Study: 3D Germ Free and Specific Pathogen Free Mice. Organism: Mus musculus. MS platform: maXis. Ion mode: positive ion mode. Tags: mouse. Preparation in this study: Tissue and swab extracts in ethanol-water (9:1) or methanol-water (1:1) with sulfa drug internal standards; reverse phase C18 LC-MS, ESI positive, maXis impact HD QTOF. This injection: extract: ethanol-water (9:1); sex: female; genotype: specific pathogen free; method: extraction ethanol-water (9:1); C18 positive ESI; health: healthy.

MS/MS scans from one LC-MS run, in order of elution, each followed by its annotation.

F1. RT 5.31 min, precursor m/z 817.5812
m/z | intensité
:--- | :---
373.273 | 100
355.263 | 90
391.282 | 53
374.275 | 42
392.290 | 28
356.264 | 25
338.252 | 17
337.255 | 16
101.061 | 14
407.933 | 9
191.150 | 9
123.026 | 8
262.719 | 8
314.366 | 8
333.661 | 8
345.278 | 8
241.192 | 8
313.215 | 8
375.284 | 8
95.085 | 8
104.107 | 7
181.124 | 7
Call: Composition C48H81O10+; not identified further.
Annotated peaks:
  m/z 392.290 C24H40O4+•
  m/z 373.273 C24H37O3+
  m/z 355.263 C24H35O2+
  m/z 345.278 C23H37O2+
  m/z 337.255 C24H33O+
  m/z 313.215 C21H29O2+
  m/z 101.061 C5H9O2+
  m/z 95.085 C7H11+

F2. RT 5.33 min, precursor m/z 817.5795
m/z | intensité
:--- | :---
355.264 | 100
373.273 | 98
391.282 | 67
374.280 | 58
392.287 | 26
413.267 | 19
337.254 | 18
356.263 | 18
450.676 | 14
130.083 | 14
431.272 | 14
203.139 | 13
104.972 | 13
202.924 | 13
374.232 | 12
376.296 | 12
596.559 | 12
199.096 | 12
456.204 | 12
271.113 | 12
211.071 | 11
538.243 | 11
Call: Composition C48H81O10+; not identified further.
Annotated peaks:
  m/z 431.272 C33H35+
  m/z 413.267 C26H37O4+
  m/z 391.282 C24H39O4+
  m/z 376.296 C24H40O3+•
  m/z 374.280 C24H38O3+•
  m/z 373.273 C24H37O3+
  m/z 355.264 C24H35O2+
  m/z 337.254 C24H33O+
  m/z 271.113 C20H15O+
  m/z 199.096 C10H15O4+

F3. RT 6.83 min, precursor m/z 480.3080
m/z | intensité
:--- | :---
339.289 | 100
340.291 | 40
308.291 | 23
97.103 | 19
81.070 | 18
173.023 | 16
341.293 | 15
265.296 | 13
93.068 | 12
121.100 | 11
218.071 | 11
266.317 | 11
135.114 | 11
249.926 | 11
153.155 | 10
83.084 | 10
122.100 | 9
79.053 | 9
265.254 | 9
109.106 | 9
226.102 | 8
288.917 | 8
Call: LPE 18:1, C23H46NO7P, [M+H]+; lysophosphatidylethanolamine by its class-specific fragments.
Annotated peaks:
  m/z 339.289 C21H39O3+ loss of C2H8NO4P
  m/z 265.254 C18H33O+
  m/z 121.100 C9H13+
  m/z 81.070 C6H9+
  m/z 79.053 C6H7+

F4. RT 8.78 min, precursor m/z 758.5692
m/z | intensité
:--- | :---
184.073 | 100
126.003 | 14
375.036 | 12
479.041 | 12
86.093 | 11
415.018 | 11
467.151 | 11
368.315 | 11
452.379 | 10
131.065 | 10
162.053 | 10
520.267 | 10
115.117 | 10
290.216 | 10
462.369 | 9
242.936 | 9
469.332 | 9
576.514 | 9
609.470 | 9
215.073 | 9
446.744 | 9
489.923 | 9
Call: Level 3: PC 34:2 | C42H80NO8P | [M+H]+.
Annotated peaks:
  m/z 462.369 C25H53NO4P+
  m/z 368.315 C22H42NO3+
  m/z 184.073 C5H15NO4P+

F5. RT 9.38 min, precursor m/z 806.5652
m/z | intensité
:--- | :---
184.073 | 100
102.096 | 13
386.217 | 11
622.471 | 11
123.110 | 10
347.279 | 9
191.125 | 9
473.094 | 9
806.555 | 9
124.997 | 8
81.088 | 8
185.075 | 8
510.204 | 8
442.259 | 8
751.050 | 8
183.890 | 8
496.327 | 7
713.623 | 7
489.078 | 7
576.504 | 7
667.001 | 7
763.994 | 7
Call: phosphatidylcholine; PC 38:6; C46H80NO8P; [M+H]+.
Annotated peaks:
  m/z 347.279 C19H39O5+
  m/z 184.073 C5H15NO4P+

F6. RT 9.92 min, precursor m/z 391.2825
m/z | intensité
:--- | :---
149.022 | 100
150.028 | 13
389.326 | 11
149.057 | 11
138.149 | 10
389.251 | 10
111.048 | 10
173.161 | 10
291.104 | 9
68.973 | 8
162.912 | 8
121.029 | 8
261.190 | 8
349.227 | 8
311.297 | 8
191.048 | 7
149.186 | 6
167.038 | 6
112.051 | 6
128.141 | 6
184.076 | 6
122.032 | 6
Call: C24H39O4+; most likely C24H38O4 as [M+H]+. No structure assigned. Likely class: Benzene and substituted derivatives.
Annotated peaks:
  m/z 149.022 C8H5O3+
  m/z 121.029 C7H5O2+

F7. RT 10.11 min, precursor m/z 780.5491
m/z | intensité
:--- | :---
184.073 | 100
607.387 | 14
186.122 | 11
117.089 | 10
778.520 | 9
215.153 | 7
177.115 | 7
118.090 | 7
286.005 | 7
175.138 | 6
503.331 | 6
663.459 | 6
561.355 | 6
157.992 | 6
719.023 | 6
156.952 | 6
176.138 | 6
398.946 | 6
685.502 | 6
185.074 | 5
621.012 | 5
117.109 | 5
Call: Lipid: PC 36:5 (C44H78NO8P, [M+H]+). Sum composition; the individual chains are not resolved.
Annotated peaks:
  m/z 561.355 C29H54O8P+
  m/z 503.331 C30H48O4P+
  m/z 184.073 C5H15NO4P+

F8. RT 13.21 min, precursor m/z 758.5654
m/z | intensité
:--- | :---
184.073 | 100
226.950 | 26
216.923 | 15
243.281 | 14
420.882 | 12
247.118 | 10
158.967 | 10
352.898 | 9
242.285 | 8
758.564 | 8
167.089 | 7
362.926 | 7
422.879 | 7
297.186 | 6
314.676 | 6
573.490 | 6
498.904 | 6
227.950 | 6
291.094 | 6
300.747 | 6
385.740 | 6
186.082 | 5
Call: [M+H]+ of PC 34:2, C42H80NO8P (rule-based lipid annotation). Sum composition; the individual chains are not resolved.
Annotated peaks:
  m/z 758.564 C42H81NO8P+ precursor
  m/z 573.490 C37H65O4+ loss of C5H16NO4P
  m/z 297.186 C20H25O2+
  m/z 242.285 C16H36N+
  m/z 184.073 C5H15NO4P+
